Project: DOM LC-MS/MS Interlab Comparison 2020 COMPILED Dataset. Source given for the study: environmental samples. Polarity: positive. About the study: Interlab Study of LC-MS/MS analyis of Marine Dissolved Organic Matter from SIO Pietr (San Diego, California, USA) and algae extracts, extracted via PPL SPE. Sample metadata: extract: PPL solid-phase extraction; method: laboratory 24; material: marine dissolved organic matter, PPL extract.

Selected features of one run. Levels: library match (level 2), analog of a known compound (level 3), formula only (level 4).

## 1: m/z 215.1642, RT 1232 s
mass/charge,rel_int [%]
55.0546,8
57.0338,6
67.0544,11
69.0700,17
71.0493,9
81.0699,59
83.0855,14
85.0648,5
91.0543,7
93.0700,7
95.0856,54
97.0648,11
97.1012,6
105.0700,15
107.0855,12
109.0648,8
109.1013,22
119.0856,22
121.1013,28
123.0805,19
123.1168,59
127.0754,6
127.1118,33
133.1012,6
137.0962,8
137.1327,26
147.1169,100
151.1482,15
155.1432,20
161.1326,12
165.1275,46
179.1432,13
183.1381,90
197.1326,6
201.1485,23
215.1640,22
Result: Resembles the [M+H]+ spectrum of FA 12:2;O2 (m/z 229.1434); the precursor differs by +H2 -O. So [M+H]+ of C12H22O3. Treat the relationship as a lead only.
Annotated peaks: 55.0546 C4H7+; 57.0338 C3H5O+; 67.0544 C5H7+; 69.0700 C5H9+; 71.0493 C4H7O+; 81.0699 C6H9+; 83.0855 C6H11+; 85.0648 C5H9O+; 91.0543 C7H7+; 93.0700 C7H9+; 95.0856 C7H11+; 97.0648 C6H9O+; 105.0700 C8H9+; 107.0855 C8H11+; 109.0648 C7H9O+; 109.1013 C8H13+; 119.0856 C9H11+ (loss of C3H12O3); 121.1013 C9H13+ (loss of C3H10O3); 123.1168 C9H15+ (loss of C3H8O3); 127.0754 C7H11O2+ (loss of C5H12O); 127.1118 C8H15O+ (loss of C4H8O2); 133.1012 C10H13+ (loss of C2H10O3); 137.1327 C10H17+ (loss of C2H6O3); 147.1169 C11H15+ (loss of CH8O3); 151.1482 C11H19+ (loss of CH2O2 + H2O); 161.1326 C12H17+ (loss of 3 H2O); 165.1275 C11H17O+ (loss of CH6O2); 179.1432 C12H19O+ (loss of 2 H2O); 183.1381 C11H19O2+ (loss of CH4O); 215.1640 C12H23O3+ (precursor)

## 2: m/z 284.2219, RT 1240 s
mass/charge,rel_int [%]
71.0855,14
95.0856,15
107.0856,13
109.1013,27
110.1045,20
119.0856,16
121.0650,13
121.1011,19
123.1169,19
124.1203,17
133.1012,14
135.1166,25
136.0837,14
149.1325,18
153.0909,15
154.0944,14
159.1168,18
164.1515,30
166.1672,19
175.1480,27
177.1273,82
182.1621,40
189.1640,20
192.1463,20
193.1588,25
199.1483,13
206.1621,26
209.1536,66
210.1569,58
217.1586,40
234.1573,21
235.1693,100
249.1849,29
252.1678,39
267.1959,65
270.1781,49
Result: Ion C16H30NO3+, likely [M+NH4]+ of C16H26O3; structure open.
Annotated peaks: 71.0855 C5H11+; 95.0856 C7H11+; 107.0856 C8H11+; 109.1013 C8H13+; 119.0856 C9H11+; 121.0650 C8H9O+; 121.1011 C9H13+; 123.1169 C9H15+; 133.1012 C10H13+; 135.1166 C10H15+; 149.1325 C11H17+; 153.0909 C9H13O2+; 175.1480 C13H19+; 189.1640 C14H21+ (loss of C2H9NO3); 193.1588 C13H21O+ (loss of C3H9NO2); 199.1483 C15H19+ (loss of CH11NO3); 209.1536 C13H21O2+ (loss of C3H9NO); 217.1586 C15H21O+ (loss of CH9NO2); 235.1693 C15H23O2+ (loss of CH7NO); 249.1849 C16H25O2+ (loss of H2O + NH3); 267.1959 C16H27O3+ (loss of NH3)

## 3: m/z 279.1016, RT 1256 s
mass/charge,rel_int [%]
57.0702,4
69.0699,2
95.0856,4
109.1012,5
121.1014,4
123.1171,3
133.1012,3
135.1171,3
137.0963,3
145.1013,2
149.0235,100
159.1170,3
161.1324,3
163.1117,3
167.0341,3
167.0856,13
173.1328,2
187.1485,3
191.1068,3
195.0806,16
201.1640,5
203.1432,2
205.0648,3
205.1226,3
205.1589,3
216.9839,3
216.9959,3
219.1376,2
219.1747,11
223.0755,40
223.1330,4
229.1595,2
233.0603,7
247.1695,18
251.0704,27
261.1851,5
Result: The ion is C18H15O3+.
Annotated peaks: 149.0235 C8H5O3+; 167.0856 C13H11+; 195.0806 C14H11O+ (loss of C4H4O2); 223.0755 C15H11O2+ (loss of C3H4O); 233.0603 C16H9O2+ (loss of C2H6O); 251.0704 C16H11O3+ (loss of C2H4)

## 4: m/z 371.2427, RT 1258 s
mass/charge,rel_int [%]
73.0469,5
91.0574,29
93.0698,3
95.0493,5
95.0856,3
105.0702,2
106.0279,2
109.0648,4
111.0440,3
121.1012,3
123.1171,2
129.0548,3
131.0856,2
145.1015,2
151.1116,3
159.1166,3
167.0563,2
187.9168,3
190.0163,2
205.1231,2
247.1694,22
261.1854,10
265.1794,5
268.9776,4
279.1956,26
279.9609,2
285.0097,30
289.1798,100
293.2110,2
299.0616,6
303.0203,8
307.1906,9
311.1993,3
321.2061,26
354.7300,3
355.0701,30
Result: Ion C20H35O6+, likely [M+H]+ of C20H34O6; structure open.
Annotated peaks: 95.0493 C6H7O+; 109.0648 C7H9O+; 261.1854 C17H25O2+; 265.1794 C16H25O3+; 279.1956 C17H27O3+ (loss of C3H8O3); 289.1798 C18H25O3+ (loss of C2H10O3); 307.1906 C18H27O4+ (loss of C2H8O2); 321.2061 C19H29O4+ (loss of CH6O2)

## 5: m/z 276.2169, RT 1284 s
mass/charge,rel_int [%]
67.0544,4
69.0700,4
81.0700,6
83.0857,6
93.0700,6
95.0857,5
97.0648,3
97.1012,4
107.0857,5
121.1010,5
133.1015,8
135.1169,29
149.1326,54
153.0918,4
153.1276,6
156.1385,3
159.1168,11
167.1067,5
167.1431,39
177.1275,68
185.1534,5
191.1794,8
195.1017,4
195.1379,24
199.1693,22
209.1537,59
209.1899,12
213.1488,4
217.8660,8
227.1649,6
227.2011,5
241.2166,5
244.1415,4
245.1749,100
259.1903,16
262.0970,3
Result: Ion C14H30NO4+, likely [M+NH4]+ of C14H26O4; structure open. Likely class: Fatty Acyls.
Annotated peaks: 69.0700 C5H9+; 81.0700 C6H9+; 83.0857 C6H11+; 93.0700 C7H9+; 95.0857 C7H11+; 97.1012 C7H13+; 107.0857 C8H11+; 121.1010 C9H13+; 133.1015 C10H13+; 135.1169 C10H15+; 149.1326 C11H17+; 159.1168 C12H15+; 167.1431 C11H19O+; 177.1275 C12H17O+ (loss of C2H13NO3); 185.1534 C11H21O2+ (loss of C3H9NO2); 195.1379 C12H19O2+ (loss of C2H11NO2); 199.1693 C12H23O2+ (loss of C2H7NO2); 209.1537 C13H21O2+ (loss of CH9NO2); 213.1488 C12H21O3+ (loss of C2H9NO); 227.1649 C13H23O3+ (loss of CH7NO); 245.1749 C13H25O4+ (loss of CH5N); 259.1903 C14H27O4+ (loss of NH3)

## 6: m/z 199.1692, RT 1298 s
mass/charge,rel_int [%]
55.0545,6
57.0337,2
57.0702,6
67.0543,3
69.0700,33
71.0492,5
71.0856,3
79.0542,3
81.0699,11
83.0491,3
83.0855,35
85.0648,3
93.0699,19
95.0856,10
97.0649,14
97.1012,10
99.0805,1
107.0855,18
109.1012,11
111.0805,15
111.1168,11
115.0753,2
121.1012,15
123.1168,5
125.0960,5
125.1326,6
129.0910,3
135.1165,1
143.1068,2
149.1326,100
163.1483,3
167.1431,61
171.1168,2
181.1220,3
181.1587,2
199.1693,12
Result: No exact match. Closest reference: Dodecanedioic acid, O=C(O)CCCCCCCCCCC(=O)O ([M+H]+ 231.1591), shifted by -31.9898 (-O2). So [M+H]+ of C12H22O2. Likely change: two oxygens fewer. Treat the relationship as a lead only.
Annotated peaks: 55.0545 C4H7+; 57.0337 C3H5O+; 57.0702 C4H9+; 67.0543 C5H7+; 69.0700 C5H9+; 71.0492 C4H7O+; 71.0856 C5H11+; 79.0542 C6H7+; 81.0699 C6H9+; 83.0491 C5H7O+; 83.0855 C6H11+; 85.0648 C5H9O+; 93.0699 C7H9+; 95.0856 C7H11+; 97.0649 C6H9O+; 97.1012 C7H13+; 99.0805 C6H11O+; 107.0855 C8H11+ (loss of C4H12O2); 109.1012 C8H13+ (loss of C4H10O2); 111.0805 C7H11O+ (loss of C5H12O); 115.0753 C6H11O2+ (loss of C6H12); 121.1012 C9H13+ (loss of C3H10O2); 123.1168 C9H15+ (loss of C3H8O2); 125.0960 C8H13O+ (loss of C4H10O); 125.1326 C9H17+ (loss of C3H6O2); 129.0910 C7H13O2+ (loss of C5H10); 135.1165 C10H15+ (loss of C2H8O2); 149.1326 C11H17+ (loss of CH6O2); 163.1483 C12H19+ (loss of 2 H2O); 167.1431 C11H19O+ (loss of CH4O); 181.1587 C12H21O+ (loss of H2O); 199.1693 C12H23O2+ (precursor)

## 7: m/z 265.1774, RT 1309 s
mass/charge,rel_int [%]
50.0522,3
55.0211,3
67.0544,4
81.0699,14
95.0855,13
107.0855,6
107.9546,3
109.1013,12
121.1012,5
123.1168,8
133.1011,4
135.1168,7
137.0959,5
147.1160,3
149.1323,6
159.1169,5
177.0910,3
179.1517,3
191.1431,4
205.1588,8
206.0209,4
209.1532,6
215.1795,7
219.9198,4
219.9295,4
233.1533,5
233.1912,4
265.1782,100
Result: The ion is C14H26NaO3+. Another ion of the same compound would help confirm this.
Annotated peaks: 67.0544 C5H7+; 81.0699 C6H9+; 95.0855 C7H11+; 107.0855 C8H11+; 109.1013 C8H13+; 121.1012 C9H13+; 123.1168 C9H15+; 133.1011 C10H13+; 135.1168 C10H15+; 137.0959 C9H13O+; 147.1160 C11H15+; 149.1323 C11H17+; 159.1169 C12H15+; 191.1431 C13H19O+ (loss of CH7NaO2); 205.1588 C14H21O+ (loss of H5NaO2); 209.1532 C13H21O2+ (loss of CH5NaO); 265.1782 C14H26NaO3+ (precursor)

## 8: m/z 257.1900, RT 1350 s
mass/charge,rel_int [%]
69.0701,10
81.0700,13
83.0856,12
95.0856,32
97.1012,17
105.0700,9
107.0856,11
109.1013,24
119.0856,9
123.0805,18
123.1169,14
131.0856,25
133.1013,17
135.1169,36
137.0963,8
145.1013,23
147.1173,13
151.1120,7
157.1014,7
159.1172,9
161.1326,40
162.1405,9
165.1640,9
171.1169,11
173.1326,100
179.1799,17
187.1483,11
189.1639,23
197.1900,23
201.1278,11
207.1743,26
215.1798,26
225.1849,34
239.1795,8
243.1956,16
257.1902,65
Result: The ion is C18H25O+.
Annotated peaks: 69.0701 C5H9+; 81.0700 C6H9+; 83.0856 C6H11+; 95.0856 C7H11+; 97.1012 C7H13+; 105.0700 C8H9+; 107.0856 C8H11+; 109.1013 C8H13+; 119.0856 C9H11+; 123.0805 C8H11O+; 123.1169 C9H15+; 131.0856 C10H11+; 133.1013 C10H13+; 135.1169 C10H15+; 137.0963 C9H13O+; 145.1013 C11H13+; 147.1173 C11H15+; 151.1120 C10H15O+; 157.1014 C12H13+; 159.1172 C12H15+ (loss of C6H10O); 161.1326 C12H17+ (loss of C6H8O); 165.1640 C12H21+ (loss of C6H4O); 171.1169 C13H15+ (loss of C5H10O); 173.1326 C13H17+ (loss of C5H8O); 187.1483 C14H19+ (loss of C4H6O); 189.1639 C14H21+ (loss of C4H4O); 201.1278 C14H17O+ (loss of C4H8); 207.1743 C14H23O+ (loss of C4H2); 215.1798 C16H23+ (loss of C2H2O); 239.1795 C18H23+ (loss of H2O); 257.1902 C18H25O+ (precursor)

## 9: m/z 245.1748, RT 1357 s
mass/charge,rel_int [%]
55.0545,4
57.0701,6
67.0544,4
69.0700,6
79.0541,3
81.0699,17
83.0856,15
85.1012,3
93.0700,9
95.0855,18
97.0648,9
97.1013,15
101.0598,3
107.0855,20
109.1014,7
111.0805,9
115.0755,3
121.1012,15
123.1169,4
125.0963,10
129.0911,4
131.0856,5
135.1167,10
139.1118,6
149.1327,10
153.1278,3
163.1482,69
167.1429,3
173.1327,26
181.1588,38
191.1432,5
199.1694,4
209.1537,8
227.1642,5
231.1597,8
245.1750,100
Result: Neutral formula C13H24O4 ([M+H]+); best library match Brassylic acid, SMILES O=C(O)CCCCCCCCCCCC(=O)O. Chain isomers are possible. Class: Fatty Acyls.
Annotated peaks: 55.0545 C4H7+; 57.0701 C4H9+; 67.0544 C5H7+; 69.0700 C5H9+; 79.0541 C6H7+; 81.0699 C6H9+; 83.0856 C6H11+; 85.1012 C6H13+; 93.0700 C7H9+; 95.0855 C7H11+; 97.0648 C6H9O+; 97.1013 C7H13+; 101.0598 C5H9O2+; 107.0855 C8H11+; 109.1014 C8H13+; 111.0805 C7H11O+; 115.0755 C6H11O2+; 121.1012 C9H13+; 123.1169 C9H15+; 125.0963 C8H13O+; 129.0911 C7H13O2+; 131.0856 C10H11+; 135.1167 C10H15+; 139.1118 C9H15O+; 149.1327 C11H17+ (loss of C2H8O4); 163.1482 C12H19+ (loss of CH6O4); 173.1327 C13H17+ (loss of H8O4); 181.1588 C12H21O+ (loss of CH2O2 + H2O); 191.1432 C13H19O+ (loss of 3 H2O); 199.1694 C12H23O2+ (loss of CH2O2); 209.1537 C13H21O2+ (loss of 2 H2O); 227.1642 C13H23O3+ (loss of H2O); 245.1750 C13H25O4+ (precursor)

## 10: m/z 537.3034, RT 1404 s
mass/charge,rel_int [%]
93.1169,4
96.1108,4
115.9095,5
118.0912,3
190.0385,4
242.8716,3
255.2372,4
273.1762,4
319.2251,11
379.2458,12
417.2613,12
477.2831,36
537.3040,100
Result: Ion C27H46NaO9+, likely [M+Na]+ of C27H46O9; structure open.
Annotated peaks: 319.2251 C18H32NaO3+; 379.2458 C20H36NaO5+; 417.2613 C23H38NaO5+; 477.2831 C25H42NaO7+ (loss of C2H4O2); 537.3040 C27H46NaO9+ (precursor)

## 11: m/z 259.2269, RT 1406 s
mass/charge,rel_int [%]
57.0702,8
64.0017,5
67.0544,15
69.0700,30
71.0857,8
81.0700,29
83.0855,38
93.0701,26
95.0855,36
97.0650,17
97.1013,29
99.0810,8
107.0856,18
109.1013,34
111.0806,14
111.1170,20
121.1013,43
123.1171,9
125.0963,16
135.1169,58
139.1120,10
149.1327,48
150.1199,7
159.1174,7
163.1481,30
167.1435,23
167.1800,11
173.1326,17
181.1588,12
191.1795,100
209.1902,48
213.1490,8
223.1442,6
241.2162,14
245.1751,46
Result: Ion C15H31O3+, likely [M+H]+ of C15H30O3; structure open. Likely class: Fatty Acyls.
Annotated peaks: 57.0702 C4H9+; 67.0544 C5H7+; 69.0700 C5H9+; 71.0857 C5H11+; 81.0700 C6H9+; 83.0855 C6H11+; 93.0701 C7H9+; 95.0855 C7H11+; 97.0650 C6H9O+; 97.1013 C7H13+; 99.0810 C6H11O+; 107.0856 C8H11+; 109.1013 C8H13+; 111.0806 C7H11O+; 111.1170 C8H15+; 121.1013 C9H13+; 123.1171 C9H15+; 125.0963 C8H13O+; 135.1169 C10H15+; 139.1120 C9H15O+; 163.1481 C12H19+ (loss of C3H12O3); 167.1800 C12H23+ (loss of C3H8O3); 181.1588 C12H21O+ (loss of C3H10O2); 191.1795 C14H23+ (loss of CH8O3); 209.1902 C14H25O+ (loss of CH6O2); 241.2162 C15H29O2+ (loss of H2O)

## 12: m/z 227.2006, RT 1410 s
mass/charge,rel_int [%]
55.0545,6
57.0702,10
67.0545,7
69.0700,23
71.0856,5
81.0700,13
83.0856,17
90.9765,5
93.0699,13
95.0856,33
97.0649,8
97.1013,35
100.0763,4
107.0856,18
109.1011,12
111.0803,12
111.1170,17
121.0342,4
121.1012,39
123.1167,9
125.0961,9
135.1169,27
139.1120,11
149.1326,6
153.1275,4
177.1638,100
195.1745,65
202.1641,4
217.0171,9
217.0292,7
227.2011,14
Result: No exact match. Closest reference: FA 14:1 methyl ester ([M+H]+ 241.2162), shifted by -14.0157 (-CH2). Formula C14H26O2, [M+H]+. Most simply one CH2 fewer (demethylated form or lower homolog), position undetermined. The scaffold is a hypothesis.
Annotated peaks: 57.0702 C4H9+; 67.0545 C5H7+; 69.0700 C5H9+; 71.0856 C5H11+; 81.0700 C6H9+; 83.0856 C6H11+; 93.0699 C7H9+; 95.0856 C7H11+; 97.0649 C6H9O+; 97.1013 C7H13+; 107.0856 C8H11+; 109.1011 C8H13+; 111.0803 C7H11O+; 111.1170 C8H15+; 121.1012 C9H13+; 123.1167 C9H15+; 125.0961 C8H13O+; 139.1120 C9H15O+ (loss of C5H12O); 149.1326 C11H17+ (loss of C3H10O2); 153.1275 C10H17O+ (loss of C4H10O); 177.1638 C13H21+ (loss of CH6O2); 195.1745 C13H23O+ (loss of CH4O); 227.2011 C14H27O2+ (precursor)
